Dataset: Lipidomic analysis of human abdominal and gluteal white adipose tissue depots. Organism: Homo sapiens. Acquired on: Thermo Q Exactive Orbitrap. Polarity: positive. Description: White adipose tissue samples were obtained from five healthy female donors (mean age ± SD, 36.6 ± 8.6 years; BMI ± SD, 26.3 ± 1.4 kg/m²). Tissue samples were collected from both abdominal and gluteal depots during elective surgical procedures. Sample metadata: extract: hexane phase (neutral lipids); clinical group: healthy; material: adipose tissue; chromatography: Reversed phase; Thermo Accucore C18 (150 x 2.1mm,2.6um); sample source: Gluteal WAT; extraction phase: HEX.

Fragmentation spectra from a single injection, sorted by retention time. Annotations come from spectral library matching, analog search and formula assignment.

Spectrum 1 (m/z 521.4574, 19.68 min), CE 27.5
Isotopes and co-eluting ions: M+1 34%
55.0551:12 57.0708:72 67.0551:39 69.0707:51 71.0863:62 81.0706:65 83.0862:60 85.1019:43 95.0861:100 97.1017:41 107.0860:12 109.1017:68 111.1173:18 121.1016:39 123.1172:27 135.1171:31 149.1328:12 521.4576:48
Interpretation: Main product ions: 109.1017 C8H13+, 95.0861 C7H11+, 57.0708 C4H9+. Likely formula C33H62O5 ([M+H-H2O]+, ion C33H61O4+).

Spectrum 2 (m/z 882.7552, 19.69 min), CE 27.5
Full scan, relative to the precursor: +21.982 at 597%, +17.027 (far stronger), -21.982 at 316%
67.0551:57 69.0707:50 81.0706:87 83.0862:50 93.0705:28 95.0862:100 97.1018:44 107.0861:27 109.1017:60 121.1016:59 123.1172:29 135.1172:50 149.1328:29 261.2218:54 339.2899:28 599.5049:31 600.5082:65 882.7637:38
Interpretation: Ion formula C54H101NNaO6+; adduct and structure open. Another ion of the same compound would help confirm this.

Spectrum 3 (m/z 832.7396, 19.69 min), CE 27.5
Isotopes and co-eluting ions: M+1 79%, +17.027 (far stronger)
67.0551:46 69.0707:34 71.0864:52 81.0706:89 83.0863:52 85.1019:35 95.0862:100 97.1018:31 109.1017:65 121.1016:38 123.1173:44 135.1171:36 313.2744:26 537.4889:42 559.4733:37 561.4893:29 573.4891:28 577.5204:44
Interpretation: Fragment formulas: 95.0862 C7H11+, 81.0706 C6H9+. [M+NH4]+ of TG 49:3, C52H94O6 (rule-based lipid annotation). Sum composition; the individual chains are not resolved.

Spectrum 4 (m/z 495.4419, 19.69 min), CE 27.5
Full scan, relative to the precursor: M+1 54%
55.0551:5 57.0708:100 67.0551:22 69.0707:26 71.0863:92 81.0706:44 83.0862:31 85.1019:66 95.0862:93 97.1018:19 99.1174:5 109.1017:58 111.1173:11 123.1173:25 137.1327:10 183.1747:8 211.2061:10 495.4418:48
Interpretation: Peaks explained: 95.0862 C7H11+, 71.0863 C5H11+, 57.0708 C4H9+. Likely formula C31H60O5 ([M+H-H2O]+, ion C31H59O4+).

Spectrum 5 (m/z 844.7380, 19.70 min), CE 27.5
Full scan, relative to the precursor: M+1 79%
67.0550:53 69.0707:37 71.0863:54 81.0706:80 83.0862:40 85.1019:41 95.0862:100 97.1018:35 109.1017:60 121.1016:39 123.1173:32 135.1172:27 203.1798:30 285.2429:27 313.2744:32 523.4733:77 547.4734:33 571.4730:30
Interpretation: Main product ions: 523.4733 C33H63O4+, 109.1017 C8H13+, 95.0862 C7H11+, 81.0706 C6H9+, 71.0863 C5H11+, 67.0550 C5H7+. triacylglycerol; TG 50:4; C53H94O6; [M+NH4]+.

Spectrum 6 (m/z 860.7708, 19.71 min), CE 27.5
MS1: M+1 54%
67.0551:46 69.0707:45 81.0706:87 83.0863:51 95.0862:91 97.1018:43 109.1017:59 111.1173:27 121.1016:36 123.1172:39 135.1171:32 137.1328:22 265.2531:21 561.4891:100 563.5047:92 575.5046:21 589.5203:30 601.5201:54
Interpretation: Peaks explained: 563.5047 C36H67O4+, 561.4891 C36H65O4+. triacylglycerol; TG 51:3; C54H98O6; [M+NH4]+.

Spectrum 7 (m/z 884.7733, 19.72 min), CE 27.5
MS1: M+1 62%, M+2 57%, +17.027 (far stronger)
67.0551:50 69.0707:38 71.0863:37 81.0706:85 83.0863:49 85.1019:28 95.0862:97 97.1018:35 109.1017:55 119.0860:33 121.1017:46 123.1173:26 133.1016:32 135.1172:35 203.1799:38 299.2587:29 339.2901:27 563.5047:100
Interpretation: Peaks explained: 563.5047 C36H67O4+, 109.1017 C8H13+, 95.0862 C7H11+, 81.0706 C6H9+. triacylglycerol; TG 53:5; C56H98O6; [M+NH4]+.

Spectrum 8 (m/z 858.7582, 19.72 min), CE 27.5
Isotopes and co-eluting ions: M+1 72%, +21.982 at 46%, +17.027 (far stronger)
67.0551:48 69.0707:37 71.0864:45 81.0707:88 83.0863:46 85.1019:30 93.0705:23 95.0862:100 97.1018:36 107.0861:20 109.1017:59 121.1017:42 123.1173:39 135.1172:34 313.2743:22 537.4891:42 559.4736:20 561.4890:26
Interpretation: Peaks explained: 109.1017 C8H13+, 95.0862 C7H11+, 81.0707 C6H9+. triacylglycerol; TG 51:4; C54H96O6; [M+NH4]+.

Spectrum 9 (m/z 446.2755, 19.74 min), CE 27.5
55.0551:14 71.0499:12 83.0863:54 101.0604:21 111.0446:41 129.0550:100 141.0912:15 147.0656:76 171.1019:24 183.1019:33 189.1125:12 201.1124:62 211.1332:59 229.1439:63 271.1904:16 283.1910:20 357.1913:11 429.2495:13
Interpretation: Fragments: 147.0656 C6H11O4+, 129.0550 C6H9O3+. Likely formula C22H36O8 ([M+NH4]+, ion C22H40NO8+).
Chance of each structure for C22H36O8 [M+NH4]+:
O=C1CCCCC(=O)OCCCCOC(=O)CCCCC(=O)OCCCCCCO1 (in silico) (0.09)
CC1(C)COC(=O)CCCCC(=O)OCC(C)(C)COC(=O)CCCCC(=O)OC1 (0.04)
O=C1CCCCCCC(=O)OCCCCOC(=O)CCCCC(=O)OCCCCO1 (in silico) (0.03)
not listed (0.84)

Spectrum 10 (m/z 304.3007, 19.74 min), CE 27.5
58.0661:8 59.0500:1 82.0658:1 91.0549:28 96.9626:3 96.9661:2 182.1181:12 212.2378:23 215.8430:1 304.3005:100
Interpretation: Fragments: 212.2378 C14H30N+, 91.0549 C7H7+, 58.0661 C3H8N+. Benzododecinium, CCCCCCCCCCCC[N+](C)(C)Cc1ccccc1 or a close isomer (C21H38N, [M]+).
Chance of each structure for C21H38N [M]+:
Benzododecinium, CCCCCCCCCCCC[N+](C)(C)Cc1ccccc1 (0.98)
not listed (0.02)

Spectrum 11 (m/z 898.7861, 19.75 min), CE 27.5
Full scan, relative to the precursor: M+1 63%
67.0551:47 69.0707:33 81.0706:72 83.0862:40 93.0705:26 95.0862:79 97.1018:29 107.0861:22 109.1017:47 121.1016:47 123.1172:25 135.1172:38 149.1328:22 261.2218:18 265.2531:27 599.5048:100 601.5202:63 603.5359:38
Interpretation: Fragment formulas: 599.5048 C39H67O4+, 95.0862 C7H11+, 81.0706 C6H9+. triacylglycerol; TG 54:5; C57H100O6; [M+NH4]+.

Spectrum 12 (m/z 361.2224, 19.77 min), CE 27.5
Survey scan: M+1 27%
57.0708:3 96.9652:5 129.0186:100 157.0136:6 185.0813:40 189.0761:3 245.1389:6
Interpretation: Fragment formulas: 185.0813 C9H13O4+, 157.0136 C6H5O5+, 129.0186 C5H5O4+. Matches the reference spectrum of Tributyl citrate. Formula C18H32O7, ion [M+H]+, structure CCCCOC(=O)CC(O)(CC(=O)OCCCC)C(=O)OCCCC.

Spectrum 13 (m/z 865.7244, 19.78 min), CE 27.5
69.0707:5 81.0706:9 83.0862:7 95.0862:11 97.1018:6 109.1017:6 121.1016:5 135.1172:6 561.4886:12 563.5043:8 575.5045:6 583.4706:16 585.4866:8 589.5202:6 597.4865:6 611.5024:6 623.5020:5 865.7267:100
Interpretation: Assigned ions: 611.5024 C38H68NaO4+, 585.4866 C36H66NaO4+, 583.4706 C36H64NaO4+, 95.0862 C7H11+, 83.0862 C6H11+, 81.0706 C6H9+. Likely formula C54H98O6 ([M+Na]+, ion C54H98NaO6+). Class: Glycerolipids.

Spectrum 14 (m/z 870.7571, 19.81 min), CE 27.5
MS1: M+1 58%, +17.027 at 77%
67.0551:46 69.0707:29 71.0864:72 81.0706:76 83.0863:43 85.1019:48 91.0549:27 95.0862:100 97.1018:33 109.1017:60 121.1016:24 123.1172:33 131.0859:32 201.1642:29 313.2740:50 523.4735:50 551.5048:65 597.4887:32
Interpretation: Fragment formulas: 95.0862 C7H11+, 81.0706 C6H9+. Level 3: TG 52:5 | C55H96O6 | [M+NH4]+.

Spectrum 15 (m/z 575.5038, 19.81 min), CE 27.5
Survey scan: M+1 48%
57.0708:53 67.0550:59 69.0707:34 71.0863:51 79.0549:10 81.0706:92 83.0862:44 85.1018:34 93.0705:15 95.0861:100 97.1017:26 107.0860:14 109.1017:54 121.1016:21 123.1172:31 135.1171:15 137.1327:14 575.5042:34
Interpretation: Ion formula C37H67O4+; adduct and structure open.

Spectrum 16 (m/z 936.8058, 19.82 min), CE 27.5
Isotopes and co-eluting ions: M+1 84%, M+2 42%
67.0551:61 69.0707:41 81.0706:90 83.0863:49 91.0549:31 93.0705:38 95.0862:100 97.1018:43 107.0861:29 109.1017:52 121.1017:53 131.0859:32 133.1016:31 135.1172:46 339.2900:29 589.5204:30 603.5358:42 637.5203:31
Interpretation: Peaks explained: 95.0862 C7H11+, 81.0706 C6H9+, 67.0551 C5H7+. Ion formula C60H106NO6+; adduct and structure open.

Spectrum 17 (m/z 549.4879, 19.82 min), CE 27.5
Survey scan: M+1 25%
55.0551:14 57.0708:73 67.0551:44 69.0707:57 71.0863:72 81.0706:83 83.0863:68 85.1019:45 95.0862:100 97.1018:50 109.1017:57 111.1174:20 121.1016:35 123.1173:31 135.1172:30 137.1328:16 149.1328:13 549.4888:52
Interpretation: Fragment formulas: 95.0862 C7H11+, 81.0706 C6H9+, 57.0708 C4H9+. Likely formula C35H66O5 ([M+H-H2O]+, ion C35H65O4+). Class: Glycerolipids.

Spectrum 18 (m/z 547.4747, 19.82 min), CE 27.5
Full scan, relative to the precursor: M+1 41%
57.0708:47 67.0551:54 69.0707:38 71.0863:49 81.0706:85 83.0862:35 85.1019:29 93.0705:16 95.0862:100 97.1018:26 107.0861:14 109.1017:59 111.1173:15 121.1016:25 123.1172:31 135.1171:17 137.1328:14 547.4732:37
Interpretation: Peaks explained: 109.1017 C8H13+, 95.0862 C7H11+, 81.0706 C6H9+. Ion formula C35H63O4+; adduct and structure open. Class: Glycerolipids.

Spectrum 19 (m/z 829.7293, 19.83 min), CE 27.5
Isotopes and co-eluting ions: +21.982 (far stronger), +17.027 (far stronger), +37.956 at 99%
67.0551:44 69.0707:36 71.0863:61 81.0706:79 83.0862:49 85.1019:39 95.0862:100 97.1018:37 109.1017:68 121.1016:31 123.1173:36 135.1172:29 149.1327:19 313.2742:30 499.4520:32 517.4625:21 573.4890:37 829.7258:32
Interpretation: Peaks explained: 109.1017 C8H13+, 95.0862 C7H11+, 83.0862 C6H11+, 81.0706 C6H9+, 71.0863 C5H11+, 67.0551 C5H7+. Best ion formula, uncertain: C53H97O6+.

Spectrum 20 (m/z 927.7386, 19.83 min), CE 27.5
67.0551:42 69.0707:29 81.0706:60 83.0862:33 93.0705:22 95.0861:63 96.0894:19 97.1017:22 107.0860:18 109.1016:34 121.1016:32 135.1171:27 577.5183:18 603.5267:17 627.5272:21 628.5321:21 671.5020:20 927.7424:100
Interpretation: Assigned ions: 109.1016 C8H13+, 95.0861 C7H11+, 81.0706 C6H9+, 67.0551 C5H7+. Likely formula C59H100O6 ([M+Na]+, ion C59H100NaO6+).

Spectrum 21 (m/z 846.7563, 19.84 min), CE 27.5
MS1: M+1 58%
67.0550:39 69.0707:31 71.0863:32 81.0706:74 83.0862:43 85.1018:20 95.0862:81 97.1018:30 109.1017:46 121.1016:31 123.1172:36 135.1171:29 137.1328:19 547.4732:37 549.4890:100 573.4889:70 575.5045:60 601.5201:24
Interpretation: Fragment formulas: 549.4890 C35H65O4+, 95.0862 C7H11+. Level 3: TG 50:3 | C53H96O6 | [M+NH4]+. Only the total of carbons and double bonds is known.

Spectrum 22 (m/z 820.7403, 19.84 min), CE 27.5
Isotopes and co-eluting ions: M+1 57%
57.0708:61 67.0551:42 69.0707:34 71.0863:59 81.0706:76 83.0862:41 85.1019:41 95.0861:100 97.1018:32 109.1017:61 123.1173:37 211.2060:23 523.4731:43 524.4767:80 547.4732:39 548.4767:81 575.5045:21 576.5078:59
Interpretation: Main product ions: 523.4731 C33H63O4+, 109.1017 C8H13+, 95.0861 C7H11+, 81.0706 C6H9+, 71.0863 C5H11+, 57.0708 C4H9+. triacylglycerol; TG 48:2; C51H94O6; [M+NH4]+. Only the total of carbons and double bonds is known.

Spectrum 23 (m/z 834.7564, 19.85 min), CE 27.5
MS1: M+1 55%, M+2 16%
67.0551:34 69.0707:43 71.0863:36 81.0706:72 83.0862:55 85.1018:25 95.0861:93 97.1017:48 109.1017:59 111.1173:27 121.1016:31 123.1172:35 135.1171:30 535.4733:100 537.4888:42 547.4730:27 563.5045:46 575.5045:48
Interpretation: Fragments: 535.4733 C34H63O4+, 95.0861 C7H11+. Lipid: TG 49:2 (C52H96O6, [M+NH4]+). Only the total of carbons and double bonds is known.

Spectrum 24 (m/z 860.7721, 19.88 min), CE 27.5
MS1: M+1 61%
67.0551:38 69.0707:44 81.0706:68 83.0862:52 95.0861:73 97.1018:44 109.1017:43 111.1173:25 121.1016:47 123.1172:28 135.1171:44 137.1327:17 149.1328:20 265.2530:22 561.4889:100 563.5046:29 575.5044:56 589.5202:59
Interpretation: Fragment formulas: 589.5202 C38H69O4+, 575.5044 C37H67O4+, 561.4889 C36H65O4+, 95.0861 C7H11+, 83.0862 C6H11+, 81.0706 C6H9+. [M+NH4]+ of TG 51:3, C54H98O6 (rule-based lipid annotation).

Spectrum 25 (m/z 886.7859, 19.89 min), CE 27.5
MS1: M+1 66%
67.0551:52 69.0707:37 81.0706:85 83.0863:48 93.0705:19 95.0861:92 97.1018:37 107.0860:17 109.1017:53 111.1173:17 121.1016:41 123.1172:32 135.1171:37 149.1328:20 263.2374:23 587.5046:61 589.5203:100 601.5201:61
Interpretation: Peaks explained: 601.5201 C39H69O4+, 589.5203 C38H69O4+, 95.0861 C7H11+, 81.0706 C6H9+. Level 3: TG 53:4 | C56H100O6 | [M+NH4]+.

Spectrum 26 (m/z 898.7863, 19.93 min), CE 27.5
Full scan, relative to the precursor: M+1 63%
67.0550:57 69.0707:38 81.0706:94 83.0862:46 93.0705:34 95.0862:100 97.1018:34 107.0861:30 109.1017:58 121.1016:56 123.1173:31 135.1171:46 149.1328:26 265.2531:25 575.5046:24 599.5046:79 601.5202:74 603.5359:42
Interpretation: [M+NH4]+ of TG 54:5, C57H100O6 (rule-based lipid annotation).

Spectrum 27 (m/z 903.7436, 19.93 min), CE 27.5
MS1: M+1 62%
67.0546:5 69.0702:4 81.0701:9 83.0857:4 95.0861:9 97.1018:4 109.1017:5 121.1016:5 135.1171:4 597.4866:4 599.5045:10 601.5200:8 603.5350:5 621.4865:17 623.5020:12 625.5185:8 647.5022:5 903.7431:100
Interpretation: Assigned ions: 623.5020 C39H68NaO4+, 621.4865 C39H66NaO4+. Likely formula C57H100O6 ([M+Na]+, ion C57H100NaO6+). Class: Glycerolipids.

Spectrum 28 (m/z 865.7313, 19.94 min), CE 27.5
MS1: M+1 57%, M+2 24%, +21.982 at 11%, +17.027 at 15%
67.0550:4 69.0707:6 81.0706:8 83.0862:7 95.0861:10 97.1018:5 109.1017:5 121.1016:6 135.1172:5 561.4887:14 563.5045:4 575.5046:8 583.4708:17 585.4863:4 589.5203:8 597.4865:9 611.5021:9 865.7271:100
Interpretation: Peaks explained: 611.5021 C38H68NaO4+, 583.4708 C36H64NaO4+, 95.0861 C7H11+. Likely formula C54H98O6 ([M+Na]+, ion C54H98NaO6+).

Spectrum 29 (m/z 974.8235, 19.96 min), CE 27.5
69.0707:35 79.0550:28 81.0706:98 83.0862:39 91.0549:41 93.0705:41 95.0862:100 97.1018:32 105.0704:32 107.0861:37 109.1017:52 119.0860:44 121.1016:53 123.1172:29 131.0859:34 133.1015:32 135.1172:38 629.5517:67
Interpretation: Fragment formulas: 95.0862 C7H11+, 81.0706 C6H9+. Best ion formula, uncertain: C63H108NO6+.
